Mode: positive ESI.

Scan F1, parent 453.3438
{"mass": [95.0491,96.0810,97.0647,109.0649,111.0440,113.1076,114.0916,124.0757,133.0648,135.0806,149.0598,159.0805,175.0755,209.1652,217.0864,226.1915,227.1757,228.1600,239.1067,311.1284,320.1874,322.2495,325.1436,339.2756,340.2594,348.1811,372.1508,389.1268,400.1461,417.1576,418.1566,421.1610,435.1773,435.3336,436.1648,453.3441], "I": [48,122,37,39,37,65,307,35,40,43,36,35,35,397,40,90,42,103,39,39,86,401,42,37,55,37,53,42,61,60,105,41,72,721,106,1000], "label": ["C6H7O+","C6H10N+","C6H9O+","C7H9O+","C6H7O2+","C6H13N2+","C6H12NO+","C7H10NO+","C9H9O+","C9H11O+","C9H9O2+","C11H11O+","C11H11O2+","C12H21N2O+","C13H13O3+","C12H24N3O+","C12H23N2O2+","C12H22NO3+","C16H15O2+","","","C18H32N3O2+ (loss of C6H13NO2)","","C18H35N4O2+ (loss of C6H10O2)","C18H34N3O3+ (loss of C6H11NO)","","","","","","","","","C24H43N4O3+ (loss of H2O)","","precursor"]}
Interpretation: The ion is C24H45N4O4+. Class: Lactams. (p = 0.99). Retention 4.3 min.

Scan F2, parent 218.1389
{"mass": [95.0856,97.0649,113.0962,115.0755,143.0705,155.1068,201.1123], "I": [119,278,129,61,43,1000,116], "label": ["C7H11+ (loss of C3H9NO4)","C6H9O+ (loss of C4H11NO3)","C7H13O+ (loss of C3H7NO3)","C6H11O2+ (loss of C4H9NO2)","C7H11O3+ (loss of C3H9NO)","C9H15O2+ (loss of CH5NO2)","C10H17O4+ (loss of NH3)"]}
Interpretation: The ion is C10H20NO4+. (p = 1.00). Retention 4.3 min.

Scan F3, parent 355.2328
{"mass": [79.0545,81.0701,83.0857,87.0442,89.0599,99.0806,107.0704,109.0649,133.0861,143.1069,151.0967,157.1012,159.0806,187.1340,189.0909,203.1069,213.0914,217.0867,217.1218,231.1019,231.1609,245.1180,249.1703,273.1149,277.1107,291.1261,292.1241,319.1212,319.1579,320.1201,320.1571,337.1343,337.2189,338.1308,338.1671,355.2368], "I": [38,232,41,245,1000,636,99,37,810,139,102,37,36,139,42,58,38,38,40,58,62,46,54,50,43,57,47,59,39,83,54,79,43,71,68,165], "label": ["","C6H9+","C6H11+","C4H7O2+","C4H9O2+","C6H11O+","C4H11O3+","","C6H13O3+","C8H15O2+","C6H15O4+","","","C10H19O3+ (loss of C6H16O5)","C12H13O2+ (loss of C4H22O6)","","","","","","","","C12H25O5+ (loss of C4H10O3)","","","","","","","","","","","","","precursor"]}
Interpretation: C16H35O8+; most likely C16H34O8 as [M+H]+. No structure assigned. (p = 0.97). Retention 4.3 min.

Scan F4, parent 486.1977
{"mass": [83.0493,95.0493,109.0650,177.0913,201.0917,211.1128,229.1222,253.1233,271.0968,285.1126,299.1284,313.1069,313.1439,315.1226,327.1233,331.1178,341.1393,345.1334,355.1176,359.1121,359.1497,363.1452,369.1329,373.1280,387.0981,387.1448,391.1403,405.1164,405.1597,415.1348,423.1263,423.1746,433.1497,451.1628,469.1809,486.1920], "I": [231,250,270,230,235,231,242,245,233,250,312,231,333,244,426,284,425,331,298,275,422,260,423,429,247,682,393,367,788,533,242,286,1000,873,357,250], "label": ["C5H7O+","C6H7O+","C7H9O+","C11H13O2+","C13H13O2+","C15H15O+","C15H17O2+","C17H17O2+","","","","","C19H21O4+ (loss of C3H11NO7)","","C19H19O5+ (loss of C3H13NO6)","","C20H21O5+ (loss of C2H11NO6)","C19H21O6+ (loss of C3H11NO5)","C20H19O6+ (loss of C2H13NO5)","C19H19O7+ (loss of C3H13NO4)","C20H23O6+ (loss of C2H9NO5)","C19H23O7+ (loss of C3H9NO4)","C21H21O6+ (loss of CH11NO5)","C20H21O7+ (loss of C2H11NO4)","","C21H23O7+ (loss of CH9NO4)","C20H23O8+ (loss of C2H9NO3)","","","","","C17H29NO11+•","C22H25O9+ (loss of 2 H2O + NH3)","","","precursor"]}
Interpretation: The ion is C22H32NO11+. (p = 1.00). Retention 4.3 min.

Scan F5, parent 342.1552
{"mass": [89.0599,133.0862,145.1013,157.1014,171.1170,173.0963,175.1116,187.1116,191.1068,201.0912,203.1072,205.1227,215.1070,217.1225,219.1020,229.0865,233.1175,243.1022,245.1175,247.0969,261.1126,261.1487,264.1235,265.1075,279.1231,289.1073,289.1435,292.1185,307.1179,307.1543,310.1288,324.1447,325.1290,325.1656,325.2199,342.1559], "I": [307,333,121,118,124,175,117,128,123,174,134,112,229,186,236,126,332,253,119,324,535,172,159,197,549,490,251,151,1000,365,166,212,966,203,114,197], "label": ["C4H9O2+","C6H13O3+","C11H13+ (loss of C5H11NO7)","C12H13+ (loss of C4H11NO7)","C13H15+ (loss of C3H9NO7)","C12H13O+ (loss of C4H11NO6)","C12H15O+ (loss of C4H9NO6)","C13H15O+ (loss of C3H9NO6)","C12H15O2+ (loss of C4H9NO5)","C13H13O2+ (loss of C3H11NO5)","C13H15O2+ (loss of C3H9NO5)","C13H17O2+ (loss of C3H7NO5)","C14H15O2+ (loss of C2H9NO5)","C14H17O2+ (loss of C2H7NO5)","C13H15O3+ (loss of C3H9NO4)","C14H13O3+ (loss of C2H11NO4)","C14H17O3+ (loss of C2H7NO4)","C15H15O3+ (loss of CH9NO4)","C15H17O3+ (loss of CH7NO4)","C14H15O4+ (loss of C2H9NO3)","C15H17O4+ (loss of CH7NO3)","","C14H18NO4+ (loss of C2H6O3)","C14H17O5+ (loss of C2H7NO2)","C15H19O5+ (loss of CH5NO2)","C16H17O5+ (loss of 2 H2O + NH3)","","C15H18NO5+ (loss of CH6O2)","C16H19O6+ (loss of H2O + NH3)","","C15H20NO6+ (loss of CH4O)","C16H22NO6+ (loss of H2O)","C16H21O7+ (loss of NH3)","","","precursor"]}
Interpretation: The ion is C16H24NO7+. (p = 1.00). Retention 4.4 min.

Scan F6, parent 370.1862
{"mass": [157.1013,171.1170,173.0962,187.1118,189.0912,201.0912,203.1068,215.1070,217.1228,229.0869,229.1226,243.1019,243.1384,245.1179,247.0968,247.1326,253.1225,257.1167,261.1125,261.1487,271.0970,271.1330,275.0919,275.1281,289.1075,289.1437,299.1281,307.1178,307.1542,317.1021,317.1390,335.1125,335.1497,352.1382,353.1233,353.1607], "I": [146,130,149,127,128,136,171,217,182,190,247,238,290,153,162,119,120,182,267,126,190,361,175,204,511,541,257,436,273,366,696,872,1000,119,647,577], "label": ["C12H13+","C13H15+ (loss of C5H13NO7)","C12H13O+ (loss of C6H15NO6)","C13H15O+ (loss of C5H13NO6)","C12H13O2+ (loss of C6H15NO5)","C13H13O2+ (loss of C5H15NO5)","C13H15O2+ (loss of C5H13NO5)","","C14H17O2+ (loss of C4H11NO5)","","C15H17O2+ (loss of C3H11NO5)","C15H15O3+ (loss of C3H13NO4)","C16H19O2+ (loss of C2H9NO5)","C15H17O3+ (loss of C3H11NO4)","","C15H19O3+ (loss of C3H9NO4)","C17H17O2+ (loss of CH11NO5)","C16H17O3+ (loss of C2H11NO4)","C15H17O4+ (loss of C3H11NO3)","C16H21O3+ (loss of C2H7NO4)","C16H15O4+ (loss of C2H13NO3)","C17H19O3+ (loss of CH9NO4)","C15H15O5+ (loss of C3H13NO2)","C16H19O4+ (loss of C2H9NO3)","C16H17O5+ (loss of C2H11NO2)","C17H21O4+ (loss of CH7NO3)","C18H19O4+ (loss of H9NO3)","C16H19O6+ (loss of C2H9NO)","C17H23O5+ (loss of CH5NO2)","","C18H21O5+ (loss of 2 H2O + NH3)","","C18H23O6+ (loss of H2O + NH3)","","","C18H25O7+ (loss of NH3)"]}
Interpretation: C18H28NO7+; most likely C18H24O7 as [M+NH4]+. No structure assigned. (p = 1.00). Retention 4.4 min.

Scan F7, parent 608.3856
{"mass": [87.0443,89.0599,131.0704,133.0861,177.1124,591.3585], "I": [138,1000,41,624,135,37], "label": ["C4H7O2+","C4H9O2+","","C6H13O3+","C8H17O4+",""]}
Interpretation: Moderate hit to HO-PEG13-OH, OCCOCCOCCOCCOCCOCCOCCOCCOCCOCCOCCOCCOCCO; C26H54O14 as [M+NH4]+. The formula is firmer than the structure. Retention 4.4 min.

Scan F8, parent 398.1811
{"mass": [173.0957,211.1118,215.1074,229.1227,239.1077,241.1223,243.1020,243.1384,253.1228,255.1382,257.1175,271.1328,275.1277,285.1126,289.1072,289.1435,299.1280,301.1439,303.1231,317.1022,317.1387,321.1335,327.1228,327.1599,331.1184,335.1123,335.1496,345.0965,345.1336,345.1703,363.1063,363.1443,363.1817,381.1163,381.1552,398.1810], "I": [123,120,130,171,116,111,144,148,114,134,198,260,141,163,130,179,375,121,194,196,557,123,208,119,115,198,350,113,643,184,286,1000,166,201,640,178], "label": ["C12H13O+","C15H15O+ (loss of C4H13NO7)","C14H15O2+ (loss of C5H13NO6)","C15H17O2+ (loss of C4H11NO6)","C16H15O2+ (loss of C3H13NO6)","C16H17O2+ (loss of C3H11NO6)","","C16H19O2+ (loss of C3H9NO6)","C17H17O2+ (loss of C2H11NO6)","C17H19O2+ (loss of C2H9NO6)","C16H17O3+ (loss of C3H11NO5)","C17H19O3+ (loss of C2H9NO5)","C16H19O4+ (loss of C3H9NO4)","C17H17O4+ (loss of C2H11NO4)","C16H17O5+ (loss of C3H11NO3)","C17H21O4+ (loss of C2H7NO4)","C18H19O4+ (loss of CH9NO4)","C18H21O4+ (loss of CH7NO4)","C17H19O5+ (loss of C2H9NO3)","C17H17O6+ (loss of C2H11NO2)","C18H21O5+ (loss of CH7NO3)","C17H21O6+ (loss of C2H7NO2)","C19H19O5+ (loss of H9NO3)","","C18H19O6+ (loss of CH9NO2)","C17H19O7+ (loss of C2H9NO)","C18H23O6+ (loss of CH5NO2)","","C19H21O6+ (loss of 2 H2O + NH3)","","","C19H23O7+ (loss of H2O + NH3)","","","C19H25O8+ (loss of NH3)","precursor"]}
Interpretation: C19H28NO8+; most likely C19H24O8 as [M+NH4]+. No structure assigned. (p = 0.97). Retention 4.4 min.

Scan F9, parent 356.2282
{"mass": [83.0494,87.0443,89.0599,101.0598,117.0547,127.0755,133.0860,145.0861,177.1123,215.1071,229.1226,231.1384,243.1019,247.0967,247.1329,257.1177,261.1124,275.0925,275.1284,293.1029,293.1391,303.1233,303.1598,321.0972,321.1342,339.1075,339.1453], "I": [38,33,136,61,33,1000,75,42,36,38,50,33,31,31,38,60,36,30,95,33,67,107,78,61,192,47,140], "label": ["","","C4H9O2+","C5H9O2+","","C7H11O2+","C6H13O3+","C7H13O3+","","","","","","","","","","","","","","","","","","",""]}
Interpretation: C15H34NO8+; most likely C15H30O8 as [M+NH4]+. No structure assigned. (p = 0.91). Retention 4.4 min.

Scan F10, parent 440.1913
{"mass": [215.1068,225.1277,227.1077,239.1074,241.1231,253.1228,267.1021,271.1334,281.1173,285.1123,295.1330,297.1490,299.1286,313.1075,313.1439,323.1278,327.1232,331.1180,331.1548,341.1387,345.1347,359.1117,359.1494,363.1456,369.1332,373.1304,377.1225,377.1614,387.1049,387.1444,387.1831,405.1160,405.1556,423.1241,423.1726,440.1940], "I": [173,160,157,170,170,178,170,183,192,197,217,167,223,196,310,213,223,184,156,495,221,262,593,151,284,160,243,325,170,704,190,431,1000,237,543,190], "label": ["C14H15O2+","C16H17O+","C15H15O2+","C16H15O2+","C16H17O2+ (loss of C5H13NO7)","","","C17H19O3+ (loss of C4H11NO6)","C18H17O3+ (loss of C3H13NO6)","","C19H19O3+ (loss of C2H11NO6)","C19H21O3+ (loss of C2H9NO6)","C18H19O4+ (loss of C3H11NO5)","C18H17O5+ (loss of C3H13NO4)","C19H21O4+ (loss of C2H9NO5)","C20H19O4+ (loss of CH11NO5)","C19H19O5+ (loss of C2H11NO4)","C18H19O6+ (loss of C3H11NO3)","C19H23O5+ (loss of C2H7NO4)","C20H21O5+ (loss of CH9NO4)","C19H21O6+ (loss of C2H9NO3)","","C20H23O6+ (loss of CH7NO3)","","C21H21O6+ (loss of H9NO3)","","","","","C21H23O7+ (loss of 2 H2O + NH3)","","","C21H25O8+ (loss of H2O + NH3)","","","precursor"]}
Interpretation: C21H30NO9+; most likely C21H26O9 as [M+NH4]+. No structure assigned. (p = 0.96). Retention 4.4 min.

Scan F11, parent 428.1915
{"mass": [103.0390,159.0654,171.0656,185.0809,227.1073,229.1224,241.1226,255.1023,255.1382,257.1173,269.1173,273.1124,283.1326,287.1279,297.1121,301.1071,301.1436,311.1278,315.1230,319.1175,329.1014,329.1386,333.0967,333.1339,347.1120,347.1496,351.1447,357.1335,365.1224,365.1609,375.1060,375.1443,393.1165,393.1552,411.1249,411.1721], "I": [370,188,637,304,237,209,276,224,196,189,307,274,274,313,193,292,390,263,326,263,239,673,211,335,487,716,193,423,364,354,341,924,638,1000,249,486], "label": ["C4H7O3+","C7H11O4+","C8H11O4+","C9H13O4+","C15H15O2+","C15H17O2+ (loss of C5H13NO7)","","","C17H19O2+ (loss of C3H11NO7)","","C17H17O3+ (loss of C3H13NO6)","","C18H19O3+ (loss of C2H11NO6)","C17H19O4+ (loss of C3H11NO5)","C18H17O4+ (loss of C2H13NO5)","C17H17O5+ (loss of C3H13NO4)","C18H21O4+ (loss of C2H9NO5)","C19H19O4+ (loss of CH11NO5)","C18H19O5+ (loss of C2H11NO4)","C17H19O6+ (loss of C3H11NO3)","","C19H21O5+ (loss of CH9NO4)","C17H17O7+ (loss of C3H13NO2)","C18H21O6+ (loss of C2H9NO3)","C18H19O7+ (loss of C2H11NO2)","C19H23O6+ (loss of CH7NO3)","C18H23O7+ (loss of C2H7NO2)","C20H21O6+ (loss of H9NO3)","","C19H25O7+ (loss of CH5NO2)","","C20H23O7+ (loss of 2 H2O + NH3)","","C20H25O8+ (loss of H2O + NH3)","",""]}
Interpretation: C20H30NO9+; most likely C20H26O9 as [M+NH4]+. No structure assigned. (p = 0.96). Retention 4.4 min.

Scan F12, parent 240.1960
{"mass": [86.0602,87.0442,98.0602,104.0707,116.0707,170.1177,172.1334,180.1012,208.0970,222.1127,240.1960], "I": [141,278,81,1000,111,107,555,33,45,32,816], "label": ["C4H8NO+ (loss of C10H18O)","C4H7O2+ (loss of C10H19N)","C5H8NO+ (loss of C9H18O)","C4H10NO2+ (loss of C10H16)","C5H10NO2+ (loss of C9H16)","C9H16NO2+ (loss of C5H10)","C9H18NO2+ (loss of C5H8)","","","","precursor"]}
Interpretation: C14H26NO2+; most likely C14H25NO2 as [M+H]+. No structure assigned. (p = 0.93). Retention 4.5 min.
Possible structures for C14H25NO2 [M+H]+ (probability): CC(C)=CCN(CC=C(C)C)CCCC(=O)O (in silico) 11%; none of these 89%

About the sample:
Source given for the study: Ocean Environmental Samples
Mass spectrometer: Q Exactive
Study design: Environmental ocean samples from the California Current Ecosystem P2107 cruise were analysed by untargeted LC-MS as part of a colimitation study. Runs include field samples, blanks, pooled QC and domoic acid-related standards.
Sample metadata: method: Q Exactive
Project: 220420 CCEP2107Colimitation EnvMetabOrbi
